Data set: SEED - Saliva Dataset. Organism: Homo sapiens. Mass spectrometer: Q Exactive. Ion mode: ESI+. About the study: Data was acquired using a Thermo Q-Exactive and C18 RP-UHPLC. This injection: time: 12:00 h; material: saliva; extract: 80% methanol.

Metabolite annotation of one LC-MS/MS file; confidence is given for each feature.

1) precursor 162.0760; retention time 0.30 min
55.0183   0.132 C3H3O+ / 56.0499   0.163 C3H6N+ / 57.0339   0.152 C3H5O+ /
60.0448   0.234 C2H6NO+ / 60.0812   0.457 C3H10N+ / 69.0338   0.474 C4H5O+ (C2H7NO3 lost) /
72.0446   0.432 C3H6NO+ (C3H6O3 lost) / 73.0286   0.138 C3H5O2+ (C3H7NO2 lost) / 74.0602   0.217 C3H8NO+ (C3H4O3 lost) /
84.0444   0.401 C4H6NO+ (C2H6O3 lost) / 84.9598   0.137 / 85.0284   1.000 C4H5O2+ (C2H7NO2 lost) /
97.0284   0.474 C5H5O2+ (CH7NO2 lost) / 98.0600   0.299 C5H8NO+ (CH2O2 + H2O lost) / 102.0549   0.409 C4H8NO2+ (C2H4O2 lost) /
102.0913   0.173 / 103.0389   0.684 C4H7O3+ (C2H5NO lost) / 114.0549   0.244 C5H8NO2+ (CH4O2 lost) /
126.0549   0.161 C6H8NO2+ (2 H2O lost) / 127.0389   0.278 C6H7O3+ (H2O + NH3 lost) / 144.0655   0.412 C6H10NO3+ (H2O lost) /
162.0762   0.573 precursor
Annotation?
Composition C6H12NO4+; not identified further. Estimated probability 1.00.

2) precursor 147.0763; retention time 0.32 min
69.0337   0.027 / 83.0492   0.052 / 84.0444   1.000 C4H6NO+ (CH5NO2 lost) /
84.0808   0.208 / 85.0284   0.023 C4H5O2+ (CH6N2O lost) / 87.0440   0.024 /
88.0393   0.028 / 100.0756   0.021 / 101.0709   0.041 C4H9N2O+ (CH2O2 lost) /
102.0549   0.147 C4H8NO2+ (CH3NO lost) / 119.0178   0.021 / 130.0498   0.616 C5H8NO3+ (NH3 lost) /
130.0861   0.080 / 147.0761   0.030 precursor
What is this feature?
Glutamine, C5H10N2O3, [M+H]+, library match (level 2). SMILES O=C(O)C(N)CCC(=N)O

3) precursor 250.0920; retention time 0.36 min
57.0339   0.036 / 69.0338   0.111 C4H5O+ / 70.0654   0.110 C4H8N+ /
71.0494   0.036 / 72.0446   0.092 C3H6NO+ / 73.0287   0.043 C3H5O2+ /
84.0445   0.038 / 85.0284   0.417 C4H5O2+ / 88.0393   0.558 C3H6NO2+ /
88.0757   1.000 C4H10NO+ / 97.0284   0.180 C5H5O2+ / 98.0600   0.057 C5H8NO+ /
99.0441   0.055 C5H7O2+ / 109.0283   0.033 / 112.0757   0.041 C6H10NO+ /
126.0549   0.037 / 126.0772   0.054 / 127.0389   0.323 C6H7O3+ /
130.0862   0.071 C6H12NO2+ / 145.0494   0.148 C6H9O4+ / 214.1073   0.081 /
232.1180   0.062
Best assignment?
Likely formula C9H15NO7 ([M+H]+, ion C9H16NO7+). Estimated probability 0.72.
Chance of each structure: C=CC(=O)NOC1OC(CO)C(O)C(O)C1O as [M+H]+, p=7%; miserotoxin, O=[N+]([O-])CCCOC1OC(CO)C(O)C(O)C1O as [M+H-H2O]+, p=5%; none of these, p=88%

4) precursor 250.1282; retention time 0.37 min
57.0340   0.047 C3H5O+ / 69.0338   0.126 C4H5O+ / 70.0654   0.166 C4H8N+ /
72.0446   0.107 C3H6NO+ / 73.0286   0.054 C3H5O2+ / 84.0445   0.057 C4H6NO+ /
85.0285   0.448 C4H5O2+ / 88.0393   0.626 C3H6NO2+ / 88.0757   1.000 C4H10NO+ /
95.0603   0.127 / 96.0443   0.048 C5H6NO+ / 97.0284   0.188 C5H5O2+ /
98.0600   0.076 C5H8NO+ / 99.0439   0.063 C5H7O2+ / 126.0773   0.107 /
127.0389   0.330 C6H7O3+ / 130.0863   0.075 C6H12NO2+ / 145.0495   0.140 C6H9O4+ /
162.1025   0.155 / 214.1073   0.096 C10H16NO4+ (2 H2O lost) / 232.1185   0.060 C10H18NO5+ (H2O lost) /
250.1304   0.131 precursor
Which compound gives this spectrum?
Likely formula C10H19NO6 ([M+H]+, ion C10H20NO6+). Estimated probability 0.91.
Chance of each structure for C10H19NO6 [M+H]+: N-[3,4,5-trihydroxy-6-(hydroxymethyl)oxan-2-yl]butanamide, CCCC(=O)NC1OC(CO)C(O)C(O)C1O, p=33%; CC(C)C(=O)NC1OC(CO)C(O)C(O)C1O, p=17%; none of these, p=50%

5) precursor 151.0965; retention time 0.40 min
56.9652   0.062 / 70.0655   0.033 / 73.0287   0.043 C3H5O2+ (C3H10O2 lost) /
89.0597   1.000 C4H9O2+ (C2H6O2 lost) / 98.0125   0.029 / 98.9753   0.032 /
100.0243   0.071 / 105.0035   0.031 / 106.0652   0.033 /
107.0702   0.032 / 107.0855   0.041 / 110.0127   0.066 /
110.0600   0.076 / 116.9858   0.039 / 118.0349   0.029 /
119.0177   0.122 / 128.0197   0.117 / 132.1019   0.074 /
134.0600   0.042 / 137.0282   0.027 / 146.0299   0.032 /
151.0957   0.043 precursor
What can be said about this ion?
Likely formula C6H14O4 ([M+H]+, ion C6H15O4+). Estimated probability 0.95.
Chance of each structure for C6H14O4 [M+H]+: Triethylene glycol, OCCOCCOCCO, p=47%; none of these, p=53%

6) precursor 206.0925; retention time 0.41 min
56.9653   0.022 / 68.0498   0.117 C4H6N+ / 80.0496   0.090 C5H6N+ /
83.0605   0.062 C4H7N2+ / 85.0286   0.027 / 95.0603   1.000 C5H7N2+ /
96.0442   0.020 / 118.0651   0.080 C8H8N+ (C2H4N2O2 lost) / 119.0178   0.028 /
128.0230   0.081 / 135.0917   0.062 C8H11N2+ (C2HNO2 lost) / 137.0281   0.028 /
145.0760   0.056 C9H9N2+ (CH3NO2 lost) / 160.0867   0.024 / 162.1026   0.967 C9H12N3+ (CO2 lost) /
163.1061   0.044 / 174.0182   0.021 / 206.0943   0.075 precursor
Which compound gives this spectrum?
Likely formula C10H11N3O2 ([M+H]+, ion C10H12N3O2+). Estimated probability 0.91.
Chance of each structure for C10H11N3O2 [M+H]+: 3-(1H-imidazol-5-yl)-2-pyrrol-1-ylpropanoic acid, O=C(O)C(Cc1cnc[nH]1)n1cccc1, p=43%; 6H-pyridazino[1,2-a]diazepin-7-ylcarbamic acid, O=C(O)NC1=CC=CN2C=CC=CN2C1, p=9%; none of these, p=48%

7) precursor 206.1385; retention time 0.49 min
58.0655   0.136 C3H8N+ / 59.0495   0.028 C3H7O+ / 69.0701   0.043 C5H9+ /
74.0239   0.111 C2H4NO2+ / 76.0759   1.000 C3H10NO+ / 84.0444   0.023 C4H6NO+ /
85.0648   0.054 C5H9O+ / 95.0491   0.051 C6H7O+ / 102.0549   0.240 C4H8NO2+ from *C(=O)NCCCO /
103.0752   0.057 C5H11O2+ from *C(O)C(C)(C)CO / 170.1174   0.169 C9H16NO2+ (2 H2O lost) / 188.1280   0.336 C9H18NO3+ (H2O lost) /
206.1393   0.533 precursor
What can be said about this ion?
Level 2: Dexpanthenol | C9H19NO4 | [M+H]+ | CC(C)(CO)C(O)C(=O)NCCCO

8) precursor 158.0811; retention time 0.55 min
55.9349   0.022 / 70.0654   0.104 C4H8N+ (C3H4O3 lost) / 71.0494   0.633 C4H7O+ (C3H5NO2 lost) /
88.0393   0.072 C3H6NO2+ (C4H6O lost) / 88.0757   0.060 C4H10NO+ (C3H2O2 lost) / 89.0597   0.026 /
94.0651   0.030 / 96.0807   0.033 / 112.0756   1.000 C6H10NO+ (CH2O2 lost) /
113.0790   0.032 / 114.0549   0.037 / 125.0025   0.031 /
128.9507   0.033 / 140.0705   0.093 C7H10NO2+ (H2O lost) / 146.9613   0.026 /
158.0812   0.386 precursor
What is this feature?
Likely formula C7H11NO3 ([M+H]+, ion C7H12NO3+). Estimated probability 0.81.

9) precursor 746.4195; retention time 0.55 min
70.0654   0.547 C4H8N+ / 98.0600   0.153 C5H8NO+ / 126.0550   0.197 C6H8NO2+ /
127.0865   0.606 C6H11N2O+ / 129.1022   0.264 C6H13N2O+ / 155.0815   1.000 C7H11N2O2+ /
156.0850   0.040 / 167.1181   0.068 C9H15N2O+ / 186.1237   0.123 C8H16N3O2+ /
195.1127   0.121 C10H15N2O2+ / 224.1389   0.052 C11H18N3O2+ / 234.1243   0.053 C12H16N3O2+ /
252.1342   0.306 C12H18N3O3+ / 283.1757   0.186 / 349.1872   0.166 /
380.2294   0.268 / 398.2402   0.050 / 477.2812   0.132 /
495.2928   0.119 C23H39N6O6+ / 592.3464   0.076 / 631.3552   0.045 C30H47N8O7+ /
746.4192   0.186 precursor
Annotation?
Likely formula C35H55N9O9 ([M+H]+, ion C35H56N9O9+). Class: Polypeptides. Estimated probability 0.98.
Chance of each structure for C35H55N9O9 [M+H]+: NCCCCC(NC(=O)CNC(=O)C1CCCN1C(=O)C1CCCN1C(=O)C1CCCN1C(=O)C1CCCN1C(=O)CN)C(=O)N1CCCC1C(=O)O (in silico), p=15%; none of these, p=85%

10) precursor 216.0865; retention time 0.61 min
71.0495   0.093 C4H7O+ / 83.0492   0.065 C5H7O+ / 85.0284   0.065 C4H5O2+ /
88.0394   0.083 C3H6NO2+ / 88.0756   0.036 / 98.0599   0.102 C5H8NO+ /
106.0651   0.037 / 110.0599   0.261 C6H8NO+ / 111.0440   0.134 C6H7O2+ /
124.0758   0.230 C7H10NO+ (C2H4O4 lost) / 126.0913   0.211 C7H12NO+ (C2H2O4 lost) / 128.0341   0.037 /
128.0706   0.094 C6H10NO2+ (C3H4O3 lost) / 129.0543   0.121 C6H9O3+ (C3H5NO2 lost) / 152.0707   1.000 C8H10NO2+ (CH2O2 + H2O lost) /
154.0863   0.063 C8H12NO2+ (CH2O3 lost) / 170.0811   0.587 C8H12NO3+ (CH2O2 lost) / 180.0653   0.297 C9H10NO3+ (2 H2O lost) /
185.0784   0.296 / 198.0760   0.531 C9H12NO4+ (H2O lost) / 198.1121   0.096 /
216.0861   0.163 precursor
Which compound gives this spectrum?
Likely formula C9H13NO5 ([M+H]+, ion C9H14NO5+). Estimated probability 0.88.

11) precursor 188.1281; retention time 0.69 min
55.0548   0.263 C4H7+ / 56.9652   0.061 / 57.0339   0.143 C3H5O+ /
59.0496   0.049 C3H7O+ / 70.0654   0.518 C4H8N+ / 72.0807   0.046 C4H10N+ /
83.0492   0.178 C5H7O+ / 85.0285   0.046 C4H5O2+ / 87.0441   0.231 C4H7O2+ /
88.0394   0.109 C3H6NO2+ / 88.0757   1.000 C4H10NO+ / 98.0601   0.152 C5H8NO+ (C4H10O2 lost) /
100.0755   0.139 C5H10NO+ (C4H8O2 lost) / 101.0596   0.575 C5H9O2+ (C4H9NO lost) / 112.0758   0.051 C6H10NO+ (C3H8O2 lost) /
114.0913   0.111 C6H12NO+ (C3H6O2 lost) / 128.0704   0.587 C6H10NO2+ (C3H8O lost) / 142.0864   0.135 C7H12NO2+ (C2H6O lost) /
170.0637   0.057 / 170.0802   0.083 / 170.1173   0.045 C9H16NO2+ (H2O lost) /
188.1283   0.162 precursor
Which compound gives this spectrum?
Best ion formula, uncertain: C9H18NO3+. Another ion of the same compound would help confirm this. Estimated probability 0.88.

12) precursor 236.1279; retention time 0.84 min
55.9348   0.031 / 91.0543   0.026 / 119.0729   0.132 C8H9N+• /
120.0807   0.073 C8H10N+ / 166.0859   0.038 / 169.9319   0.027 /
172.1121   0.092 C12H14N+ (CH2O2 + H2O lost) / 172.9536   0.025 / 183.9121   0.026 /
190.1225   1.000 C12H16NO+ (CH2O2 lost) / 191.1246   0.031 / 201.9217   0.070 /
203.9382   0.030 / 208.0145   0.022 / 213.9222   0.222 /
236.1273   0.170 precursor
Best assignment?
Likely formula C13H17NO3 ([M+H]+, ion C13H18NO3+). Estimated probability 0.95.
Chance of each structure for C13H17NO3 [M+H]+: CC(=O)C(C)NC(Cc1ccccc1)C(=O)O (in silico), p=19%; none of these, p=81%
